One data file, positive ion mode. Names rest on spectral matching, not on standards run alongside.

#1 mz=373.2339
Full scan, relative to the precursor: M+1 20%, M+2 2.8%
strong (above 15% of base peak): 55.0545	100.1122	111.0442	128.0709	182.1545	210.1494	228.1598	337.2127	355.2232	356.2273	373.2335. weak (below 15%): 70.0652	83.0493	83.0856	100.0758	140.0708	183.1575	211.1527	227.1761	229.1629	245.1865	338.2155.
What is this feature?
Ion C18H33N2O6+, likely [M+H]+ of C18H32N2O6; structure open. Retention 1456 s. Collision energy 53.
Annotated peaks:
- m/z 55.0545 C4H7+
- m/z 83.0493 C5H7O+
- m/z 83.0856 C6H11+
- m/z 100.0758 C5H10NO+
- m/z 100.1122 C6H14N+
- m/z 111.0442 C6H7O2+
- m/z 128.0709 C6H10NO2+
- m/z 140.0708 C7H10NO2+
- m/z 182.1545 C11H20NO+ (loss of C7H13NO5)
- m/z 210.1494 C12H20NO2+ (loss of C6H13NO4)
- m/z 227.1761 C12H23N2O2+ (loss of C6H10O4)
- m/z 228.1598 C12H22NO3+ (loss of C6H11NO3)
- m/z 245.1865 C12H25N2O3+ (loss of C6H8O3)
- m/z 337.2127 C18H29N2O4+ (loss of 2 H2O)
- m/z 355.2232 C18H31N2O5+ (loss of H2O)
- m/z 373.2335 C18H33N2O6+ (precursor)
Candidates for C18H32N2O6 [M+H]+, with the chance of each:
- O=C(O)CCCCC(=O)NCCCCCCNC(=O)CCCCC(=O)O, p=62%
- other, p=38%

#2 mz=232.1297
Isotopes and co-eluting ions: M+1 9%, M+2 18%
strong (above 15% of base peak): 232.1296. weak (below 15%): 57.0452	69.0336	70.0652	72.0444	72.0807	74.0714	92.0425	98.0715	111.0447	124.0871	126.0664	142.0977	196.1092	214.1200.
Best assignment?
Ion C9H18N3O4+, likely [M+H]+ of C9H17N3O4; structure open. Retention 1458 s. Collision energy 53.
Annotated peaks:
- m/z 57.0452 C2H5N2+ (loss of C7H13NO4)
- m/z 69.0336 C4H5O+ (loss of C5H13N3O3)
- m/z 70.0652 C4H8N+ (loss of C5H10N2O4)
- m/z 72.0444 C3H6NO+ (loss of C6H12N2O3)
- m/z 72.0807 C4H10N+ (loss of C5H8N2O4)
- m/z 98.0715 C4H8N3+ (loss of C5H10O4)
- m/z 111.0447 C6H7O2+ (loss of C3H11N3O2)
- m/z 124.0871 C6H10N3+ (loss of C3H8O4)
- m/z 126.0664 C5H8N3O+ (loss of C4H10O3)
- m/z 142.0977 C6H12N3O+ (loss of C3H6O3)
- m/z 196.1092 C9H14N3O2+ (loss of 2 H2O)
- m/z 232.1296 C9H18N3O4+ (precursor)

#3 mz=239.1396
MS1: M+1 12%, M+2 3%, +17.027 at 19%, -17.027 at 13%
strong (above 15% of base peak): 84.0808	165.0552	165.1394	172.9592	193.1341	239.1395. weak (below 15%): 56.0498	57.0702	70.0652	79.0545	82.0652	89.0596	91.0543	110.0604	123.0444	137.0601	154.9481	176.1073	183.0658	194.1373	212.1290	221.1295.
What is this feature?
Ion formula C12H19N2O3+; adduct and structure open. Retention 1458 s. Collision energy 53.
Annotated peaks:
- m/z 56.0498 C3H6N+ (loss of C9H13NO3)
- m/z 57.0702 C4H9+ (loss of C8H10N2O3)
- m/z 70.0652 C4H8N+ (loss of C8H11NO3)
- m/z 79.0545 C6H7+ (loss of C6H12N2O3)
- m/z 82.0652 C5H8N+ (loss of C7H11NO3)
- m/z 84.0808 C5H10N+ (loss of C7H9NO3)
- m/z 91.0543 C7H7+ (loss of C5H12N2O3)
- m/z 110.0604 C6H8NO+ (loss of C6H11NO2)
- m/z 123.0444 C7H7O2+ (loss of C5H12N2O)
- m/z 137.0601 C8H9O2+ (loss of C4H10N2O)
- m/z 165.0552 C9H9O3+ (loss of C3H10N2)
- m/z 165.1394 C10H17N2+ (loss of C2H2O3)
- m/z 176.1073 C11H14NO+ (loss of CH5NO2)
- m/z 193.1341 C11H17N2O+ (loss of CH2O2)
- m/z 212.1290 C11H18NO3+ (loss of HCN)
- m/z 221.1295 C12H17N2O2+ (loss of H2O)
- m/z 239.1395 C12H19N2O3+ (precursor)

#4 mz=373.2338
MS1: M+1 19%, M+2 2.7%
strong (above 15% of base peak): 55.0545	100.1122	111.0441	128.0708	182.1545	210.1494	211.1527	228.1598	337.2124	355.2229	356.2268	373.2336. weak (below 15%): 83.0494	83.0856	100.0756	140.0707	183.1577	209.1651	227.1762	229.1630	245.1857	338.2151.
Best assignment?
Ion C18H33N2O6+, likely [M+H]+ of C18H32N2O6; structure open. Retention 1459 s. Collision energy 53.
Annotated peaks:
- m/z 55.0545 C4H7+
- m/z 83.0494 C5H7O+
- m/z 83.0856 C6H11+
- m/z 100.0756 C5H10NO+
- m/z 100.1122 C6H14N+
- m/z 111.0441 C6H7O2+
- m/z 128.0708 C6H10NO2+
- m/z 140.0707 C7H10NO2+
- m/z 182.1545 C11H20NO+ (loss of C7H13NO5)
- m/z 209.1651 C12H21N2O+ (loss of C6H12O5)
- m/z 210.1494 C12H20NO2+ (loss of C6H13NO4)
- m/z 227.1762 C12H23N2O2+ (loss of C6H10O4)
- m/z 228.1598 C12H22NO3+ (loss of C6H11NO3)
- m/z 245.1857 C12H25N2O3+ (loss of C6H8O3)
- m/z 337.2124 C18H29N2O4+ (loss of 2 H2O)
- m/z 355.2229 C18H31N2O5+ (loss of H2O)
- m/z 373.2336 C18H33N2O6+ (precursor)
Candidates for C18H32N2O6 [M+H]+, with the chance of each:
- O=C(O)CCCCC(=O)NCCCCCCNC(=O)CCCCC(=O)O, p=62%
- other, p=38%

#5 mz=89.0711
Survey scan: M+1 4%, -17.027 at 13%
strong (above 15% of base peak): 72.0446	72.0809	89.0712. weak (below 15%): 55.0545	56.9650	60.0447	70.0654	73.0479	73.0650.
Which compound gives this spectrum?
Ion C3H9N2O+, likely [M+H]+ of C3H8N2O; structure open. Retention 1460 s. Collision energy 53.
Annotated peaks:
- m/z 60.0447 C2H6NO+ (loss of CH3N)
- m/z 72.0446 C3H6NO+ (loss of NH3)
- m/z 89.0712 C3H9N2O+ (precursor)
Candidates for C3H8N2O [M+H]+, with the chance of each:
- beta-alaninamide, NCCC(N)=O, p=20%
- other, p=80%

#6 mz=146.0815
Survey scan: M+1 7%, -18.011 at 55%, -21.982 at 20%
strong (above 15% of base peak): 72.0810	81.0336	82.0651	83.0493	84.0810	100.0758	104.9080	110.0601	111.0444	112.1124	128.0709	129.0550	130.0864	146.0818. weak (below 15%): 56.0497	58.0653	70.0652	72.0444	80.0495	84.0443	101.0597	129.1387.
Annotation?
Tentative composition C6H12NO3+. Retention 1460 s. Collision energy 53.
Annotated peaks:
- m/z 56.0497 C3H6N+ (loss of C3H6O3)
- m/z 58.0653 C3H8N+ (loss of C3H4O3)
- m/z 70.0652 C4H8N+ (loss of C2H4O3)
- m/z 72.0444 C3H6NO+ (loss of C3H6O2)
- m/z 72.0810 C4H10N+ (loss of C2H2O3)
- m/z 80.0495 C5H6N+ (loss of CH6O3)
- m/z 81.0336 C5H5O+ (loss of CH7NO2)
- m/z 82.0651 C5H8N+ (loss of CH2O2 + H2O)
- m/z 83.0493 C5H7O+ (loss of CH5NO2)
- m/z 84.0443 C4H6NO+ (loss of C2H6O2)
- m/z 84.0810 C5H10N+ (loss of CH2O3)
- m/z 100.0758 C5H10NO+ (loss of CH2O2)
- m/z 101.0597 C5H9O2+ (loss of CH3NO)
- m/z 110.0601 C6H8NO+ (loss of 2 H2O)
- m/z 111.0444 C6H7O2+ (loss of H2O + NH3)
- m/z 128.0709 C6H10NO2+ (loss of H2O)
- m/z 129.0550 C6H9O3+ (loss of NH3)
- m/z 146.0818 C6H12NO3+ (precursor)

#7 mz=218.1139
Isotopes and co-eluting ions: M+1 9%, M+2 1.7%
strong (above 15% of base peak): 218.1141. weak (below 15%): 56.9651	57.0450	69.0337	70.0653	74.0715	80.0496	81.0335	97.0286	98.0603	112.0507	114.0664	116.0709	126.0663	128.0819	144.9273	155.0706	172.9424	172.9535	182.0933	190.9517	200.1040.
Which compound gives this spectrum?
Tentative composition C8H16N3O4+. Retention 1461 s. Collision energy 53.
Annotated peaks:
- m/z 57.0450 C2H5N2+ (loss of C6H11NO4)
- m/z 69.0337 C4H5O+ (loss of C4H11N3O3)
- m/z 70.0653 C4H8N+ (loss of C4H8N2O4)
- m/z 80.0496 C5H6N+ (loss of C3H10N2O4)
- m/z 81.0335 C5H5O+ (loss of C3H11N3O3)
- m/z 97.0286 C5H5O2+ (loss of C3H11N3O2)
- m/z 98.0603 C5H8NO+ (loss of C3H8N2O3)
- m/z 112.0507 C4H6N3O+ (loss of C4H10O3)
- m/z 114.0664 C4H8N3O+ (loss of C4H8O3)
- m/z 116.0709 C5H10NO2+ (loss of C3H6N2O2)
- m/z 126.0663 C5H8N3O+ (loss of C3H8O3)
- m/z 128.0819 C5H10N3O+ (loss of C3H6O3)
- m/z 182.0933 C8H12N3O2+ (loss of 2 H2O)
- m/z 200.1040 C8H14N3O3+ (loss of H2O)
- m/z 218.1141 C8H16N3O4+ (precursor)

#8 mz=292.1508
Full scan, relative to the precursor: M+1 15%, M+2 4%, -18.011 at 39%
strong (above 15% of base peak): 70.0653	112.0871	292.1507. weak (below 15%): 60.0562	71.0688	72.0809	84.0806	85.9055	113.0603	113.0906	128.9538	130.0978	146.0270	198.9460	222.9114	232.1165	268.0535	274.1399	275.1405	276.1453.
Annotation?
Formula only (level 4): ion C11H22N3O6+; adduct uncertain. Retention 1461 s. Collision energy 53.
Annotated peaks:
- m/z 70.0653 C4H8N+
- m/z 72.0809 C4H10N+
- m/z 84.0806 C5H10N+
- m/z 112.0871 C5H10N3+ (loss of C6H12O6)
- m/z 130.0978 C5H12N3O+ (loss of C6H10O5)
- m/z 274.1399 C11H20N3O5+ (loss of H2O)
- m/z 292.1507 C11H22N3O6+ (precursor)

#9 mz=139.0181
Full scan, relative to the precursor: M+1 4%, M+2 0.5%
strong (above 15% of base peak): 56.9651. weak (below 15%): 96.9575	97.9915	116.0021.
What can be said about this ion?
No confident match or formula. Retention 1463 s. Collision energy 53.

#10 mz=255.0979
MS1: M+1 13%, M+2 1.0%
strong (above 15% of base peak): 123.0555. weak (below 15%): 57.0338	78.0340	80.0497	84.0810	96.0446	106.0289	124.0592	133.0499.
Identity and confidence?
[M]+, C11H15N2O5, NC(=O)c1ccc[n+](C2OC(CO)C(O)C2O)c1, Nicotinamide riboside [level 2]. Compound class: Organic oxygen compounds / Organooxygen compounds. Retention 1467 s. Collision energy 53.
Annotated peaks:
- m/z 57.0338 C3H5O+ (loss of C8H10N2O4)
- m/z 78.0340 C5H4N+ (loss of C6H11NO5)
- m/z 80.0497 C5H6N+ (loss of C6H9NO5)
- m/z 96.0446 C5H6NO+ (loss of C6H9NO4)
- m/z 106.0289 C6H4NO+ (loss of C5H11NO4)
- m/z 123.0555 C6H7N2O+ (loss of C5H8O4)

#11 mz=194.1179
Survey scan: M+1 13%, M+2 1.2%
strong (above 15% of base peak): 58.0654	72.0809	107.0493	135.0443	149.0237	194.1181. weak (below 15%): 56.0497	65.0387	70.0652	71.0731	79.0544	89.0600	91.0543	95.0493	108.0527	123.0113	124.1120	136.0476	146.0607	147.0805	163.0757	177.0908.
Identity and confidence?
Ion C11H16NO2+, likely [M+H]+ of C11H15NO2; structure open. Retention 1469 s. Collision energy 53.
Annotated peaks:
- m/z 56.0497 C3H6N+ (loss of C8H10O2)
- m/z 58.0654 C3H8N+ (loss of C8H8O2)
- m/z 65.0387 C5H5+ (loss of C6H11NO2)
- m/z 70.0652 C4H8N+ (loss of C7H8O2)
- m/z 72.0809 C4H10N+ (loss of C7H6O2)
- m/z 79.0544 C6H7+ (loss of C5H9NO2)
- m/z 91.0543 C7H7+ (loss of C4H9NO2)
- m/z 95.0493 C6H7O+ (loss of C5H9NO)
- m/z 107.0493 C7H7O+ (loss of C4H9NO)
- m/z 135.0443 C8H7O2+ (loss of C3H9N)
- m/z 163.0757 C10H11O2+ (loss of CH5N)
- m/z 177.0908 C11H13O2+ (loss of NH3)
- m/z 194.1181 C11H16NO2+ (precursor)
Candidates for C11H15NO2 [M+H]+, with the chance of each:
- 3,4-Methylenedioxy-N-methylamphetamine (MDMA), CNC(C)Cc1ccc2c(c1)OCO2, p=14%
- 2-[2-(methylamino)ethyl]-2,3-dihydro-1-benzofuran-5-ol, CNCCC1Cc2cc(O)ccc2O1, p=5%
- 1-(3H-1,2-benzodioxol-6-yl)-N-methylpropan-2-amine, CNC(C)Cc1ccc2c(c1)OOC2, p=4%
- other, p=77%

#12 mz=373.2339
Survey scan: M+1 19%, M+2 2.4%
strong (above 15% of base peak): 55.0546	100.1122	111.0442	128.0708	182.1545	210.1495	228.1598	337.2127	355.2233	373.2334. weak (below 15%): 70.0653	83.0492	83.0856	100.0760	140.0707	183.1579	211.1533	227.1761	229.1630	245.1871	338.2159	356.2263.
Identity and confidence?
Ion C18H33N2O6+, likely [M+H]+ of C18H32N2O6; structure open. Retention 1470 s. Collision energy 53.
Annotated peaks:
- m/z 55.0546 C4H7+
- m/z 70.0653 C4H8N+
- m/z 83.0492 C5H7O+
- m/z 83.0856 C6H11+
- m/z 100.0760 C5H10NO+
- m/z 100.1122 C6H14N+
- m/z 111.0442 C6H7O2+
- m/z 128.0708 C6H10NO2+
- m/z 140.0707 C7H10NO2+
- m/z 182.1545 C11H20NO+ (loss of C7H13NO5)
- m/z 210.1495 C12H20NO2+ (loss of C6H13NO4)
- m/z 227.1761 C12H23N2O2+ (loss of C6H10O4)
- m/z 228.1598 C12H22NO3+ (loss of C6H11NO3)
- m/z 245.1871 C12H25N2O3+ (loss of C6H8O3)
- m/z 337.2127 C18H29N2O4+ (loss of 2 H2O)
- m/z 355.2233 C18H31N2O5+ (loss of H2O)
- m/z 373.2334 C18H33N2O6+ (precursor)
Candidates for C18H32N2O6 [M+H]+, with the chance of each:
- O=C(O)CCCCC(=O)NCCCCCCNC(=O)CCCCC(=O)O, p=62%
- other, p=38%

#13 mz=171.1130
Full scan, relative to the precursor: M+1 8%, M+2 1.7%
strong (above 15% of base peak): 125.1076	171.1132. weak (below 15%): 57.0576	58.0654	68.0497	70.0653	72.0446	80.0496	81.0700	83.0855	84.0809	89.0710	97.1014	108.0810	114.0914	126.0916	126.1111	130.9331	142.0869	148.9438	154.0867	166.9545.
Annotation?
Ion formula C8H15N2O2+; adduct and structure open. Retention 1472 s. Collision energy 53.
Annotated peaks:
- m/z 58.0654 C3H8N+ (loss of C5H7NO2)
- m/z 68.0497 C4H6N+ (loss of C4H9NO2)
- m/z 70.0653 C4H8N+ (loss of C4H7NO2)
- m/z 72.0446 C3H6NO+ (loss of C5H9NO)
- m/z 80.0496 C5H6N+ (loss of C3H9NO2)
- m/z 81.0700 C6H9+ (loss of C2H6N2O2)
- m/z 83.0855 C6H11+ (loss of C2H4N2O2)
- m/z 84.0809 C5H10N+ (loss of C3H5NO2)
- m/z 89.0710 C3H9N2O+ (loss of C5H6O)
- m/z 97.1014 C7H13+ (loss of CH2N2O2)
- m/z 108.0810 C7H10N+ (loss of CH5NO2)
- m/z 114.0914 C6H12NO+ (loss of C2H3NO)
- m/z 125.1076 C7H13N2+ (loss of CH2O2)
- m/z 126.0916 C7H12NO+ (loss of CH3NO)
- m/z 142.0869 C7H12NO2+ (loss of CH3N)
- m/z 154.0867 C8H12NO2+ (loss of NH3)
- m/z 171.1132 C8H15N2O2+ (precursor)

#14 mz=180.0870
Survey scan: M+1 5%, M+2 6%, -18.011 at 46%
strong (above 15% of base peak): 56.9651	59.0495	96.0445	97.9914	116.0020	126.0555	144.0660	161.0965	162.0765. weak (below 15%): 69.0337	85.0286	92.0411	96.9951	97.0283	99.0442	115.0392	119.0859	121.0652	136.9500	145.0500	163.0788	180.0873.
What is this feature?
Ion C6H14NO5+, likely [M+H]+ of C6H13NO5; structure open. Retention 1472 s. Collision energy 53.
Annotated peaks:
- m/z 59.0495 C3H7O+ (loss of C3H7NO4)
- m/z 69.0337 C4H5O+ (loss of C2H9NO4)
- m/z 85.0286 C4H5O2+ (loss of C2H9NO3)
- m/z 96.0445 C5H6NO+ (loss of CH8O4)
- m/z 97.0283 C5H5O2+ (loss of CH9NO3)
- m/z 99.0442 C5H7O2+ (loss of CH7NO3)
- m/z 115.0392 C5H7O3+ (loss of CH7NO2)
- m/z 126.0555 C6H8NO2+ (loss of 3 H2O)
- m/z 144.0660 C6H10NO3+ (loss of 2 H2O)
- m/z 145.0500 C6H9O4+ (loss of H2O + NH3)
- m/z 162.0765 C6H12NO4+ (loss of H2O)
- m/z 180.0873 C6H14NO5+ (precursor)

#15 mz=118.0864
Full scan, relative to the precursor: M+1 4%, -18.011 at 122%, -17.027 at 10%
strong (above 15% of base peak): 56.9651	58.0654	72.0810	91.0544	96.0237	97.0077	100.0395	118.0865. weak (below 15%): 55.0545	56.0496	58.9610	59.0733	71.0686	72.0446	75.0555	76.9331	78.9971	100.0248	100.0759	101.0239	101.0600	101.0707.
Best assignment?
Ion formula C5H12NO2+; adduct and structure open. Retention 1472 s. Collision energy 53.
Annotated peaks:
- m/z 55.0545 C4H7+ (loss of CH5NO2)
- m/z 56.0496 C3H6N+ (loss of C2H6O2)
- m/z 58.0654 C3H8N+ (loss of C2H4O2)
- m/z 72.0446 C3H6NO+ (loss of C2H6O)
- m/z 72.0810 C4H10N+ (loss of CH2O2)
- m/z 100.0759 C5H10NO+ (loss of H2O)
- m/z 101.0600 C5H9O2+ (loss of NH3)
- m/z 118.0865 C5H12NO2+ (precursor)

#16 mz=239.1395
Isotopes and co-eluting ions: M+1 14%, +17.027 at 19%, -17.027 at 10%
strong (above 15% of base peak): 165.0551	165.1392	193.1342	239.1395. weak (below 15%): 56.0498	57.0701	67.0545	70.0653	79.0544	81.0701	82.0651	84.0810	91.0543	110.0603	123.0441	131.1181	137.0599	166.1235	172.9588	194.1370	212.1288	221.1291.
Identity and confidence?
Ion formula C12H19N2O3+; adduct and structure open. Retention 1473 s. Collision energy 53.
Annotated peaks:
- m/z 56.0498 C3H6N+ (loss of C9H13NO3)
- m/z 57.0701 C4H9+ (loss of C8H10N2O3)
- m/z 67.0545 C5H7+ (loss of C7H12N2O3)
- m/z 70.0653 C4H8N+ (loss of C8H11NO3)
- m/z 79.0544 C6H7+ (loss of C6H12N2O3)
- m/z 81.0701 C6H9+ (loss of C6H10N2O3)
- m/z 82.0651 C5H8N+ (loss of C7H11NO3)
- m/z 84.0810 C5H10N+ (loss of C7H9NO3)
- m/z 91.0543 C7H7+ (loss of C5H12N2O3)
- m/z 110.0603 C6H8NO+ (loss of C6H11NO2)
- m/z 123.0441 C7H7O2+ (loss of C5H12N2O)
- m/z 131.1181 C6H15N2O+ (loss of C6H4O2)
- m/z 137.0599 C8H9O2+ (loss of C4H10N2O)
- m/z 165.0551 C9H9O3+ (loss of C3H10N2)
- m/z 165.1392 C10H17N2+ (loss of C2H2O3)
- m/z 166.1235 C10H16NO+ (loss of C2H3NO2)
- m/z 193.1342 C11H17N2O+ (loss of CH2O2)
- m/z 212.1288 C11H18NO3+ (loss of HCN)
- m/z 221.1291 C12H17N2O2+ (loss of H2O)
- m/z 239.1395 C12H19N2O3+ (precursor)

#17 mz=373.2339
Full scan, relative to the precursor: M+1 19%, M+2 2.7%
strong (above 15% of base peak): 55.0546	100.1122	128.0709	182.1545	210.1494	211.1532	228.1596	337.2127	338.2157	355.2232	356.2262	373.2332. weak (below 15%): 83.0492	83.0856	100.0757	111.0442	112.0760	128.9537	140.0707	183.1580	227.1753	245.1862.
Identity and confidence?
Ion C18H33N2O6+, likely [M+H]+ of C18H32N2O6; structure open. Retention 1473 s. Collision energy 53.
Annotated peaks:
- m/z 55.0546 C4H7+
- m/z 83.0492 C5H7O+
- m/z 83.0856 C6H11+
- m/z 100.0757 C5H10NO+
- m/z 100.1122 C6H14N+
- m/z 111.0442 C6H7O2+
- m/z 112.0760 C6H10NO+
- m/z 128.0709 C6H10NO2+
- m/z 140.0707 C7H10NO2+
- m/z 182.1545 C11H20NO+ (loss of C7H13NO5)
- m/z 210.1494 C12H20NO2+ (loss of C6H13NO4)
- m/z 227.1753 C12H23N2O2+ (loss of C6H10O4)
- m/z 228.1596 C12H22NO3+ (loss of C6H11NO3)
- m/z 245.1862 C12H25N2O3+ (loss of C6H8O3)
- m/z 337.2127 C18H29N2O4+ (loss of 2 H2O)
- m/z 355.2232 C18H31N2O5+ (loss of H2O)
- m/z 373.2332 C18H33N2O6+ (precursor)
Candidates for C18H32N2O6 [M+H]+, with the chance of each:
- O=C(O)CCCCC(=O)NCCCCCCNC(=O)CCCCC(=O)O, p=62%
- other, p=38%

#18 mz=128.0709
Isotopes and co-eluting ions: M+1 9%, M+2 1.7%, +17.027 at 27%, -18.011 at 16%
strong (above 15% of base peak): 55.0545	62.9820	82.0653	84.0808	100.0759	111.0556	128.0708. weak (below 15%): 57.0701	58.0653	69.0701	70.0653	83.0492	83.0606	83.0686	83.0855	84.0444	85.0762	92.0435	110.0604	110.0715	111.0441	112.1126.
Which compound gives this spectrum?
Ion formula C6H10NO2+; adduct and structure open. Retention 1478 s. Collision energy 53.
Annotated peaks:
- m/z 55.0545 C4H7+ (loss of C2H3NO2)
- m/z 57.0701 C4H9+ (loss of C2HNO2)
- m/z 58.0653 C3H8N+ (loss of C3H2O2)
- m/z 69.0701 C5H9+ (loss of CHNO2)
- m/z 70.0653 C4H8N+ (loss of C2H2O2)
- m/z 82.0653 C5H8N+ (loss of CH2O2)
- m/z 83.0492 C5H7O+ (loss of CH3NO)
- m/z 84.0444 C4H6NO+ (loss of C2H4O)
- m/z 84.0808 C5H10N+ (loss of CO2)
- m/z 100.0759 C5H10NO+ (loss of CO)
- m/z 110.0604 C6H8NO+ (loss of H2O)
- m/z 111.0441 C6H7O2+ (loss of NH3)
- m/z 128.0708 C6H10NO2+ (precursor)

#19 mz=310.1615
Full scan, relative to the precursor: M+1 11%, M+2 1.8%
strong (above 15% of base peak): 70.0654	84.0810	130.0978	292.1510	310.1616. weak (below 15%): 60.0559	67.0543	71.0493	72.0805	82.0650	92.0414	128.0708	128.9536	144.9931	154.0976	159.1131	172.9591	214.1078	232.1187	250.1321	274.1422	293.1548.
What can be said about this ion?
Level 4: C11H23N3O7 | [M+H]+. Retention 1479 s. Collision energy 53.
Annotated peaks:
- m/z 67.0543 C5H7+
- m/z 70.0654 C4H8N+
- m/z 71.0493 C4H7O+
- m/z 72.0805 C4H10N+
- m/z 82.0650 C5H8N+
- m/z 84.0810 C5H10N+
- m/z 128.0708 C6H10NO2+ (loss of C5H14N2O5)
- m/z 130.0978 C5H12N3O+ (loss of C6H12O6)
- m/z 154.0976 C7H12N3O+ (loss of C4H12O6)
- m/z 159.1131 C7H15N2O2+ (loss of C4H9NO5)
- m/z 214.1078 C10H16NO4+ (loss of CH8N2O3)
- m/z 232.1187 C10H18NO5+ (loss of CH6N2O2)
- m/z 292.1510 C11H22N3O6+ (loss of H2O)
- m/z 310.1616 C11H24N3O7+ (precursor)

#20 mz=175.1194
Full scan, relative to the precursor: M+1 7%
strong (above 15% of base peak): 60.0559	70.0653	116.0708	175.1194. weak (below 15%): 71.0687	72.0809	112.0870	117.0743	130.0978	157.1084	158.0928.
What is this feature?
Putatively Arginine (C6H14N4O2, [M+H]+): N=C(N)NCCCC(N)C(=O)O. Retention 1481 s. Collision energy 53.
Annotated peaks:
- m/z 70.0653 C4H8N+ (loss of C2H7N3O2)
- m/z 72.0809 C4H10N+ (loss of C2H5N3O2)
- m/z 112.0870 C5H10N3+ (loss of CH5NO2)
- m/z 116.0708 C5H10NO2+ (*CCCC(N)C(=O)O)
- m/z 130.0978 C5H12N3O+ (loss of CH3NO)
- m/z 158.0928 C6H12N3O2+ (loss of NH3)
- m/z 175.1194 C6H15N4O2+ (precursor)

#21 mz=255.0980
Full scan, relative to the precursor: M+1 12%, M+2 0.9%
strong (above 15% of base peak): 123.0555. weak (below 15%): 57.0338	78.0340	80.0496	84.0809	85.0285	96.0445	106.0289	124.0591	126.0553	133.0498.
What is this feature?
[M]+, C11H15N2O5, NC(=O)c1ccc[n+](C2OC(CO)C(O)C2O)c1, Nicotinamide riboside [level 2] Regioisomers cannot be ruled out by MS2. Retention 1481 s. Collision energy 53.
Annotated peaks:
- m/z 57.0338 C3H5O+ (loss of C8H10N2O4)
- m/z 78.0340 C5H4N+ (loss of C6H11NO5)
- m/z 80.0496 C5H6N+ (loss of C6H9NO5)
- m/z 85.0285 C4H5O2+ (loss of C7H10N2O3)
- m/z 96.0445 C5H6NO+ (loss of C6H9NO4)
- m/z 106.0289 C6H4NO+ (loss of C5H11NO4)
- m/z 123.0555 C6H7N2O+ (loss of C5H8O4)

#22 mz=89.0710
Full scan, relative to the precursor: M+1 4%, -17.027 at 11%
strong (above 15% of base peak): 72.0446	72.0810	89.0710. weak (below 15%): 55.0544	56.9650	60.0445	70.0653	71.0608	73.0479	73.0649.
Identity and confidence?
Ion C3H9N2O+, likely [M+H]+ of C3H8N2O; structure open. Retention 1483 s. Collision energy 53.
Annotated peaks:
- m/z 60.0445 C2H6NO+ (loss of CH3N)
- m/z 72.0446 C3H6NO+ (loss of NH3)
- m/z 89.0710 C3H9N2O+ (precursor)
Candidates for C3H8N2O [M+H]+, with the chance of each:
- beta-alaninamide, NCCC(N)=O, p=20%
- other, p=80%

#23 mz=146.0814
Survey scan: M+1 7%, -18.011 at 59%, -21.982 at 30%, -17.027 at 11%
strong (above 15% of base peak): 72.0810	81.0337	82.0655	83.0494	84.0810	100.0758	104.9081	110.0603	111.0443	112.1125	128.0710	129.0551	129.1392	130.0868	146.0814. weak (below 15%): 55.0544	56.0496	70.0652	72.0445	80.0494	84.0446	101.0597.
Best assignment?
Tentative composition C6H12NO3+. Retention 1484 s. Collision energy 53.
Annotated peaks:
- m/z 55.0544 C4H7+ (loss of C2H5NO3)
- m/z 56.0496 C3H6N+ (loss of C3H6O3)
- m/z 70.0652 C4H8N+ (loss of C2H4O3)
- m/z 72.0445 C3H6NO+ (loss of C3H6O2)
- m/z 72.0810 C4H10N+ (loss of C2H2O3)
- m/z 80.0494 C5H6N+ (loss of CH6O3)
- m/z 81.0337 C5H5O+ (loss of CH7NO2)
- m/z 82.0655 C5H8N+ (loss of CH2O2 + H2O)
- m/z 83.0494 C5H7O+ (loss of CH5NO2)
- m/z 84.0446 C4H6NO+ (loss of C2H6O2)
- m/z 84.0810 C5H10N+ (loss of CH2O3)
- m/z 100.0758 C5H10NO+ (loss of CH2O2)
- m/z 101.0597 C5H9O2+ (loss of CH3NO)
- m/z 110.0603 C6H8NO+ (loss of 2 H2O)
- m/z 111.0443 C6H7O2+ (loss of H2O + NH3)
- m/z 128.0710 C6H10NO2+ (loss of H2O)
- m/z 129.0551 C6H9O3+ (loss of NH3)
- m/z 146.0814 C6H12NO3+ (precursor)

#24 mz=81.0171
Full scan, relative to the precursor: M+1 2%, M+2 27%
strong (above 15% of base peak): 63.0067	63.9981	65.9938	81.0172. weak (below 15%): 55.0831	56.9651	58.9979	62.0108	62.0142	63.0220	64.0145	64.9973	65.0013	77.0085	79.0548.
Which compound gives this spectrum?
Unknown. Retention 1484 s. Collision energy 53.

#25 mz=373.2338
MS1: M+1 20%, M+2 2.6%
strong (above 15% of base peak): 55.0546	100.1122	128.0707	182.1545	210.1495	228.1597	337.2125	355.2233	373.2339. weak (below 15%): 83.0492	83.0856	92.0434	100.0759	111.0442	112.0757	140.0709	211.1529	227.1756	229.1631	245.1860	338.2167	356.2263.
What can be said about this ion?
Ion C18H33N2O6+, likely [M+H]+ of C18H32N2O6; structure open. Retention 1485 s. Collision energy 53.
Annotated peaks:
- m/z 55.0546 C4H7+
- m/z 83.0492 C5H7O+
- m/z 83.0856 C6H11+
- m/z 100.0759 C5H10NO+
- m/z 100.1122 C6H14N+
- m/z 111.0442 C6H7O2+
- m/z 112.0757 C6H10NO+
- m/z 128.0707 C6H10NO2+
- m/z 140.0709 C7H10NO2+
- m/z 182.1545 C11H20NO+ (loss of C7H13NO5)
- m/z 210.1495 C12H20NO2+ (loss of C6H13NO4)
- m/z 227.1756 C12H23N2O2+ (loss of C6H10O4)
- m/z 228.1597 C12H22NO3+ (loss of C6H11NO3)
- m/z 245.1860 C12H25N2O3+ (loss of C6H8O3)
- m/z 337.2125 C18H29N2O4+ (loss of 2 H2O)
- m/z 355.2233 C18H31N2O5+ (loss of H2O)
- m/z 373.2339 C18H33N2O6+ (precursor)
Candidates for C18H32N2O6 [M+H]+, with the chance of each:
- O=C(O)CCCCC(=O)NCCCCCCNC(=O)CCCCC(=O)O, p=62%
- other, p=38%

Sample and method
Organism listed for the study: Mus musculus
Acquired on: Thermo Q Exactive Orbitrap
Sample: chromatography: HILIC; Merck SeQuant ZIC-pHILIC (150 x 2.1mm,5um); material: Feces
Data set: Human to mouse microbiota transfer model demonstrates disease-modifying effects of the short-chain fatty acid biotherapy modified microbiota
